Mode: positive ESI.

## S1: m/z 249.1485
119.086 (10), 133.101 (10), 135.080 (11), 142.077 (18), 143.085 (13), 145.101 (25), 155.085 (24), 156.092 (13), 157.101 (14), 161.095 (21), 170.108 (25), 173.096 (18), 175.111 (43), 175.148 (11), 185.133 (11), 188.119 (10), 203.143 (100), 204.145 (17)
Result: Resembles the [M+H-H2O]+ spectrum of Ambrosic acid (C=C(C(=O)O)C1CC2(C)C(=O)CCC23OC1CC3C, m/z 247.1329); the precursor differs by +H2. That gives C15H21O3+. The scaffold is a hypothesis. Elutes at 4.4 min.
Assigned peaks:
119.086 C9H11+
133.101 C10H13+
135.080 C9H11O+
142.077 C11H10+•
143.085 C11H11+
145.101 C11H13+
155.085 C12H11+ (loss of C3H10O3)
156.092 C12H12+•
157.101 C12H13+ (loss of C3H8O3)
170.108 C13H14+•
173.096 C12H13O+ (loss of C3H8O2)
175.111 C12H15O+ (loss of C3H6O2)
175.148 C13H19+ (loss of C2H2O3)
185.133 C14H17+ (loss of CH2O2 + H2O)
203.143 C14H19O+ (loss of CH2O2)

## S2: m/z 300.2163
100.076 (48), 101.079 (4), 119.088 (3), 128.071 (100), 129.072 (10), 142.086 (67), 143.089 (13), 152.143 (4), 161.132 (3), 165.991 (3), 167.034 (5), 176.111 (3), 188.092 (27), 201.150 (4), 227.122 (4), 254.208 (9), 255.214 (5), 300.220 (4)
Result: Likely formula C16H29NO4 ([M+H]+, ion C16H30NO4+). Class: Carboxylic acids and derivatives. Elutes at 4.5 min.
Assigned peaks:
100.076 C5H10NO+
128.071 C6H10NO2+
142.086 C7H12NO2+
188.092 C8H14NO4+
300.220 precursor
Ranked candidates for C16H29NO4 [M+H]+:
4-(2-ethylhexoxy)-4-oxo-2-pyrrolidin-1-ylbutanoic acid, CCCCC(CC)COC(=O)CC(C(=O)O)N1CCCC1 (0.22)
CCCCC(CC)COC(=O)CCN1CCCC1C(=O)O (in silico) (0.08)
not listed (0.70)

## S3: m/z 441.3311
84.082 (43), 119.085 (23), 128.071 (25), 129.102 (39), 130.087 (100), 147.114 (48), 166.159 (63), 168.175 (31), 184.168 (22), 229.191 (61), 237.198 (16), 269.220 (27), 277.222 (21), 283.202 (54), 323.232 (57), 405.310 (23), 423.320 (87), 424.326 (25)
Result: Tentative composition C24H45N2O5+. Elutes at 4.6 min.
Assigned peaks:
119.085 C9H11+
128.071 C6H10NO2+
129.102 C6H13N2O+
130.087 C6H12NO2+
166.159 C11H20N+
168.175 C11H22N+
229.191 C12H25N2O2+
283.202 C15H27N2O3+
323.232 C18H31N2O3+
405.310 C24H41N2O3+ (loss of 2 H2O)
423.320 C24H43N2O4+ (loss of H2O)

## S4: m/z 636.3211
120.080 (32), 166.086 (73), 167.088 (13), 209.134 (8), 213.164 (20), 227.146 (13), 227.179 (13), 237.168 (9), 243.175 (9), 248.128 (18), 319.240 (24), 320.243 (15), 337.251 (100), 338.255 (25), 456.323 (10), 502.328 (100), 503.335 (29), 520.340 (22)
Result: Likely formula C33H49NO9S ([M+H]+, ion C33H50NO9S+). Class: Steroids and steroid derivatives. Elutes at 5.1 min.
Assigned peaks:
120.080 C8H10N+
166.086 C9H12NO2+
213.164 C16H21+
227.146 C13H23OS+
227.179 C17H23+
243.175 C17H23O+
248.128 C14H18NO3+
319.240 C24H31+
320.243 C16H34NO5+
337.251 C24H33O+
502.328 C30H46O6+•
503.335 C30H47O6+
520.340 C30H48O7+•
Ranked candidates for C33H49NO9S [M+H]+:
CC(CCC(=O)NC(Cc1ccccc1)C(=O)O)C1CCC2C3C(O)CC4CC(OS(=O)(=O)O)CCC4(C)C3CC(O)C12C (in silico) (0.16)
CC(CCC(=O)NC(Cc1ccccc1)C(=O)O)C1CCC2C3C(O)CC4CC(O)CCC4(C)C3CC(OS(=O)(=O)O)C12C (in silico) (0.06)
not listed (0.78)

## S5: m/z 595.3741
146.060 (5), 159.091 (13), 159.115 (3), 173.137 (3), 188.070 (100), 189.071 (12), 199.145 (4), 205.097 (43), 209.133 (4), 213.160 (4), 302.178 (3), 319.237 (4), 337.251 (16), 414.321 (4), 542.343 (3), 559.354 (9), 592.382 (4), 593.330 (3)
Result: Likely formula C35H50N2O6 ([M+H]+, ion C35H51N2O6+). Class: Steroids and steroid derivatives. Elutes at 5.1 min.
Assigned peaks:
146.060 C9H8NO+
159.091 C10H11N2+
188.070 C11H10NO2+
205.097 C11H13N2O2+
213.160 C11H21N2O2+
337.251 C24H33O+
559.354 C35H47N2O4+ (loss of 2 H2O)

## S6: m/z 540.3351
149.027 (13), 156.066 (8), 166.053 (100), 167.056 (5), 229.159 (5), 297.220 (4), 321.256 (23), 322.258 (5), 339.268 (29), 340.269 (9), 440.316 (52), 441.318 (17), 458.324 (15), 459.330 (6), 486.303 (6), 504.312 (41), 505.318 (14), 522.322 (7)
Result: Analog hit: Met-DCA | CSCCC(NC(=O)CCC(C)C1CCC2C3CCC4CC(O)CCC4(C)C3CC(O)C12C)C(=O)O | [M+H]+ | delta +15.9949 | +O. That gives C29H49NO6S ([M+H]+). The link is tentative. Elutes at 5.1 min.
Assigned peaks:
149.027 C5H9O3S+
166.053 C5H12NO3S+
229.159 C16H21O+
297.220 C21H29O+
339.268 C24H35O+
440.316 C28H42NO3+
504.312 C29H46NO4S+ (loss of 2 H2O)

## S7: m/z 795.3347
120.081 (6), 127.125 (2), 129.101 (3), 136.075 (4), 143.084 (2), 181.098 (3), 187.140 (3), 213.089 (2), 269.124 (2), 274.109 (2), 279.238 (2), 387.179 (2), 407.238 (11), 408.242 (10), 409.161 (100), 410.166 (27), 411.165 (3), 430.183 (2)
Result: Likely formula C22H26O6 ([2M+Na]+, ion C44H52NaO12+). This ion alone may not settle the call. Elutes at 5.3 min.
Assigned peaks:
408.242 C28H33NaO+•
409.161 C22H26NaO6+

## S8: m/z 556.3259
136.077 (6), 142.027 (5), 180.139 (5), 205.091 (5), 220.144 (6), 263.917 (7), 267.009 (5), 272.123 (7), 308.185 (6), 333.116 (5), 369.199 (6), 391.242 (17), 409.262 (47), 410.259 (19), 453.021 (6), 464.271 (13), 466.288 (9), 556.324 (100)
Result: No annotation. Elutes at 5.9 min.

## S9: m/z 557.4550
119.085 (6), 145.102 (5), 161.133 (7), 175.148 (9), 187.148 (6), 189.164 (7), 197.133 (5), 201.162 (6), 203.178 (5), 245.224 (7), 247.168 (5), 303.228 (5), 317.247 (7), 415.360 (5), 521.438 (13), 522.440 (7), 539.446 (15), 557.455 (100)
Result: Tentative composition C36H61O4+. Elutes at 6.5 min.
Assigned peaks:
119.085 C9H11+
145.102 C11H13+
161.133 C12H17+
175.148 C13H19+
187.148 C14H19+
189.164 C14H21+
197.133 C15H17+
203.178 C15H23+
247.168 C16H23O2+
317.247 C21H33O2+
521.438 C36H57O2+ (loss of 2 H2O)
522.440 C36H58O2+•
539.446 C36H59O3+ (loss of H2O)
557.455 precursor

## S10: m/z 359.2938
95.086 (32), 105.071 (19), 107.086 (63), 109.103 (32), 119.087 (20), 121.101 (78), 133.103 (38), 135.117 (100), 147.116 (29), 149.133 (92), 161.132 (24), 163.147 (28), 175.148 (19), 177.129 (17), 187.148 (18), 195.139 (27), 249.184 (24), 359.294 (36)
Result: Ion formula C24H39O2+; adduct and structure open. Class: Steroids and steroid derivatives. Elutes at 6.9 min.
Assigned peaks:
95.086 C7H11+
105.071 C8H9+
107.086 C8H11+
121.101 C9H13+
135.117 C10H15+
147.116 C11H15+
149.133 C11H17+
161.132 C12H17+
163.147 C12H19+
175.148 C13H19+
187.148 C14H19+
195.139 C12H19O2+
249.184 C16H25O2+
359.294 precursor

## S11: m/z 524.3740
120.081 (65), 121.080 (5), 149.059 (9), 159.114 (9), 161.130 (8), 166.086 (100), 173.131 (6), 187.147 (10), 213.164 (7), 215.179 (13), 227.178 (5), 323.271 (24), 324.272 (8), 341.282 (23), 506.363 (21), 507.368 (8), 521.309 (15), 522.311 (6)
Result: [M+H]+ of C33H49NO4; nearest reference CC(CCC(=O)NC(Cc1ccccc1)C(=O)O)C1CCC2C3CCC4CC(O)CCC4(C)C3CCC12C, or a close isomer. Elutes at 7.0 min.
Assigned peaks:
120.081 C8H10N+
149.059 C9H9O2+
166.086 C9H12NO2+
187.147 C14H19+
213.164 C16H21+
215.179 C16H23+
227.178 C17H23+
341.282 C24H37O+
506.363 C33H48NO3+ (loss of H2O)

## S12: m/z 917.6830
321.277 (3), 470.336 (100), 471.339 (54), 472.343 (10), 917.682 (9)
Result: Not annotated. Elutes at 7.7 min.

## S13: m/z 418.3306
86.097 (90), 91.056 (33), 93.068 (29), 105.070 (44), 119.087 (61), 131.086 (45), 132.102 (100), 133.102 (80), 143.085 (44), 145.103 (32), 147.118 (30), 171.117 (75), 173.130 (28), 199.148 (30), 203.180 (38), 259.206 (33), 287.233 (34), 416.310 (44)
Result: Likely formula C26H43NO3 ([M+H]+, ion C26H44NO3+). Class: Carboxylic acids and derivatives. Elutes at 7.9 min.
Assigned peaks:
105.070 C8H9+
131.086 C10H11+
132.102 C6H14NO2+
133.102 C10H13+
143.085 C11H11+
171.117 C13H15+
199.148 C15H19+
259.206 C18H27O+

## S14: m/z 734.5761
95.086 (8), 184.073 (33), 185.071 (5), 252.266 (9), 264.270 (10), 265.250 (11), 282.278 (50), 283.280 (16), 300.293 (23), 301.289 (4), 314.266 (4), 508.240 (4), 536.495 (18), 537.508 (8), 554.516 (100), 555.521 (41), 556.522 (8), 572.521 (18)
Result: Level 4: C40H79NO10 | [M+H]+. Elutes at 9.2 min.
Assigned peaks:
95.086 C7H11+
184.073 C9H12O4+•
282.278 C18H36NO+
301.289 C22H37+
536.495 C38H64O+•
554.516 C34H68NO4+

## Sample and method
Organism or sample type: Mus musculus
Instrument: impact
Study design: Mouse caecum tissue extracts were profiled by untargeted LC-MS/MS to study metabolites linked to intestinal FXR agonism and colon cancer. Runs include healthy caecum samples, colorectal cancer samples, solvent blanks, wash runs and standard mixes.
Run details: material: caecum tissue; method: C18 RP-UHPLC, Bruker Maxis Impact, positive ESI; extract: methanol-water (1:1); health: healthy
Dataset: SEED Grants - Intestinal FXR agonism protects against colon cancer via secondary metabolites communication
